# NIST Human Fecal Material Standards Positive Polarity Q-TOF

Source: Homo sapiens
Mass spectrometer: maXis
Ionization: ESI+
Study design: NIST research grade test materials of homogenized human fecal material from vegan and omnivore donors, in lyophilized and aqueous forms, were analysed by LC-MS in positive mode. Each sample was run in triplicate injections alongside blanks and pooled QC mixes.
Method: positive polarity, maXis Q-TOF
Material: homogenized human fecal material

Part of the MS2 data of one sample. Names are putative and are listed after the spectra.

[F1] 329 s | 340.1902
mz:84.0811 ab:9 [C5H10N+]; mz:103.0524 ab:24 [C8H7+]; mz:112.0735 ab:65 [C6H10NO+]; mz:119.0813 ab:6; mz:121.0984 ab:9; mz:131.0476 ab:100 [C9H7O+]; mz:132.0520 ab:6; mz:133.1020 ab:6; mz:135.0421 ab:9 [C8H7O2+]; mz:135.1151 ab:6 [C10H15+]; mz:138.0879 ab:14; mz:161.0577 ab:35 [C10H9O2+]; mz:161.1290 ab:9; mz:164.1052 ab:23 [C10H14NO+]; mz:178.1210 ab:9 [C11H16NO+]; mz:179.1282 ab:54; mz:180.1310 ab:6; mz:340.1927 ab:24
[F2] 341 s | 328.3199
mz:72.0807 ab:5 [C4H10N+]; mz:81.0690 ab:8 [C6H9+]; mz:83.0840 ab:7 [C6H11+]; mz:93.0689 ab:3 [C7H9+]; mz:95.0842 ab:5 [C7H11+]; mz:104.0700 ab:21 [C4H10NO2+]; mz:109.0978 ab:5; mz:119.0855 ab:8 [C9H11+]; mz:131.0475 ab:11; mz:135.0423 ab:17; mz:163.0755 ab:4; mz:328.3206 ab:100 [precursor]
[F3] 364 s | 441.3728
mz:95.0844 ab:76 [C7H11+]; mz:107.0839 ab:54 [C8H11+]; mz:109.0997 ab:56 [C8H13+]; mz:121.0994 ab:67 [C9H13+]; mz:123.1149 ab:47 [C9H15+]; mz:133.0989 ab:74 [C10H13+]; mz:135.1152 ab:81 [C10H15+]; mz:147.1150 ab:53 [C11H15+]; mz:149.1301 ab:71 [C11H17+]; mz:161.1306 ab:82 [C12H17+]; mz:163.1466 ab:100 [C12H19+]; mz:165.0892 ab:82; mz:175.1458 ab:71 [C13H19+]; mz:189.1609 ab:54 [C14H21+]; mz:201.1620 ab:48 [C15H21+]; mz:203.1774 ab:85 [C15H23+]; mz:215.1778 ab:66 [C16H23+]; mz:229.1932 ab:68 [C17H25+]
[F4] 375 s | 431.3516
mz:147.1154 ab:4 [C11H15+]; mz:151.0737 ab:100 [C9H11O2+]; mz:152.0768 ab:9; mz:161.1312 ab:5 [C12H17+]; mz:165.0886 ab:3; mz:177.0900 ab:5 [C11H13O2+]; mz:191.1051 ab:5 [C12H15O2+]; mz:221.1160 ab:3; mz:253.1944 ab:3; mz:255.2095 ab:25 [C19H27+]; mz:256.2141 ab:6; mz:271.2046 ab:6 [C19H27O+]; mz:273.2203 ab:15 [C19H29O+]; mz:361.2713 ab:22 [C23H37O3+]; mz:362.2763 ab:4; mz:415.3194 ab:4 [C27H43O3+]; mz:429.3185 ab:11; mz:431.3509 ab:4 [precursor]

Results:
F1 (340.1902): The ion is C21H26NO3+. Likely class: Benzodioxoles.
F2 (328.3199): The ion is C20H42NO2+. Estimated probability 0.93.
F3 (441.3728): Level 2: Soyaspongenol C | C30H48O2 | [M+H]+ | CC1(C)C=CC2(C)CCC3(C)C(=CCC4C5(C)CCC(O)C(C)(CO)C5CCC43C)C2C1
F4 (431.3516): Ion formula probably C28H47O3+. Estimated probability 0.66.
